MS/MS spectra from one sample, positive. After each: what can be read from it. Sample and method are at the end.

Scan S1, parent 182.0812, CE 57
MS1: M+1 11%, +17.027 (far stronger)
s, 20-100%	164.071 [C9H10NO2+], 182.081 [C9H12NO3+ precursor]
m, 5-20%	87.044 [C4H7O2+], 91.055 [C7H7+], 96.045 [C5H6NO+], 122.060 [C7H8NO+], 136.076 [C8H10NO+], 140.071 [C7H10NO2+], 146.060 [C9H8NO+]
w, 0-5%	53.039, 55.946, 65.039 [C5H5+], 67.055 [C5H7+], 68.050, 80.050 [C5H6N+], 83.050, 86.060 [C4H8NO+], 93.058, 94.065 [C6H8N+], 95.049, 96.972, 97.029, 98.060, 108.045 [C6H6NO+], 112.076, 112.967, 113.964, 118.066, 130.977, 133.052, 134.060 [C8H8NO+], 149.047, 151.063, 154.087, 156.065 [C7H10NO3+], 158.972
Interpretation: Likely formula C9H11NO3 ([M+H]+, ion C9H12NO3+). Retention 1.0 min.

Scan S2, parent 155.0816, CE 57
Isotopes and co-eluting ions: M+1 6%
s, 20-100%	70.066 [C4H8N+], 155.081 [C7H11N2O2+ precursor]
m, 5-20%	72.938, 82.066 [C5H8N+], 98.060 [C5H8NO+], 99.092 [C5H11N2+], 112.076 [C6H10NO+], 127.087 [C6H11N2O+], 137.071 [C7H9N2O+]
w, 0-5%	58.029, 67.055, 68.050, 84.081 [C5H10N+], 85.040 [C3H5N2O+], 85.084, 90.948, 94.066 [C6H8N+], 107.060, 109.077 [C6H9N2+], 110.060, 113.964, 119.060, 120.045 [C7H6NO+], 131.974, 138.055
Interpretation: Composition C7H11N2O2+; not identified further. Retention 0.7 min.

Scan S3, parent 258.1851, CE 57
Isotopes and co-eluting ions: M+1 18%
s, 20-100%	157.065 [C11H9O+], 258.185 [C17H24NO+ precursor]
m, 5-20%	133.065 [C9H9O+], 145.065 [C10H9O+], 199.112 [C14H15O+], 201.127 [C14H17O+]
w, 0-5%	67.055, 69.070, 79.055, 91.055, 95.050, 105.070 [C8H9+], 107.050 [C7H7O+], 115.054 [C9H7+], 117.070, 121.065, 128.062 [C10H8+•], 129.070 [C10H9+], 131.049 [C9H7O+], 131.086, 144.057, 155.060, 159.080 [C11H11O+]
Interpretation: Composition C17H24NO+; not identified further. Retention 1.4 min.

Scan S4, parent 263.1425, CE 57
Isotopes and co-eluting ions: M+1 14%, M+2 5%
s, 20-100%	56.050 [C3H6N+], 61.011 [C2H5S+], 104.053 [C4H10NS+], 263.142 [C11H23N2O3S+ precursor]
m, 5-20%	84.045 [C4H6NO+], 86.097 [C5H12N+], 132.102 [C6H14NO2+], 167.082 [C8H11N2O2+], 215.139 [C10H19N2O3+]
w, 0-5%	63.007, 70.066, 74.060 [C3H8NO+], 106.049, 152.054 [C8H10NS+], 213.087, 217.137 [C10H21N2OS+]
Interpretation: Likely formula C11H22N2O3S ([M+H]+, ion C11H23N2O3S+). Retention 2.1 min.
Structure candidates for C11H22N2O3S [M+H]+, most likely first: methionylisoleucine, CCC(C)C(NC(=O)C(N)CCSC)C(=O)O (0.30) | Met-Leu, CSCCC(N)C(=O)NC(CC(C)C)C(=O)O (0.17) | something else (0.53)

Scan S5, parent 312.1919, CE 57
s, 20-100%	83.061 [C4H7N2+], 139.123 [C8H15N2+], 167.119 [C9H15N2O+], 195.113 [C10H15N2O2+]
m, 5-20%	69.045 [C3H5N2+], 70.066 [C4H8N+], 109.077 [C6H9N2+], 110.097 [C7H12N+], 122.097 [C8H12N+], 136.062, 153.104 [C8H13N2O+], 248.111
w, 0-5%	67.042, 76.061, 93.070, 94.065, 108.054, 196.086, 305.282
Interpretation: Ion C15H26N3O4+; neutral C15H25N3O4, RDBE 5; structure open. Retention 1.8 min.

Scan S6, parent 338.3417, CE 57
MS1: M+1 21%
s, 20-100%	55.055 [C4H7+], 57.070 [C4H9+], 69.071 [C5H9+], 83.086 [C6H11+], 97.102 [C7H13+], 168.054, 321.317 [C22H41O+], 338.342 [C22H44NO+ precursor]
m, 5-20%	55.935, 60.912, 67.055 [C5H7+], 71.086 [C5H11+], 79.055 [C6H7+], 81.071 [C6H9+], 95.086 [C7H11+], 97.065 [C6H9O+], 100.076 [C5H10NO+], 109.101 [C8H13+], 111.117 [C8H15+], 135.056, 135.117 [C10H15+], 136.063, 163.149 [C12H19+], 174.186 [C10H24NO+], 201.958, 303.303
Interpretation: Composition C22H44NO+; not identified further. Retention 0.4 min.

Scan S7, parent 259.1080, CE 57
s, 20-100%	120.081 [C8H10N+], 133.065 [C9H9O+], 134.068, 157.065 [C11H9O+], 158.068, 200.115, 202.131
m, 5-20%	84.045 [C4H6NO+], 91.054 [C7H7+], 103.055 [C8H7+], 105.070 [C8H9+], 106.074, 107.049 [C7H7O+], 108.053, 128.062, 129.068, 130.074, 145.065 [C10H9O+], 146.068, 159.080 [C11H11O+], 160.085, 199.112, 201.128, 231.113 [C13H15N2O2+]
w, 0-5%	132.053
Interpretation: Composition C14H15N2O3+; not identified further. This ion alone may not settle the call. Retention 1.3 min.

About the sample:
Acquired on: Thermo Q Exactive HF hybrid Orbitrap
Medium: Brain Heart Infusion
Dose: 20 µM
Treatment: DextrorphanDtartrate
Run type: medium control
Material: bacterial growth medium
Sample metadata: sample source: bacterial growth media
Study: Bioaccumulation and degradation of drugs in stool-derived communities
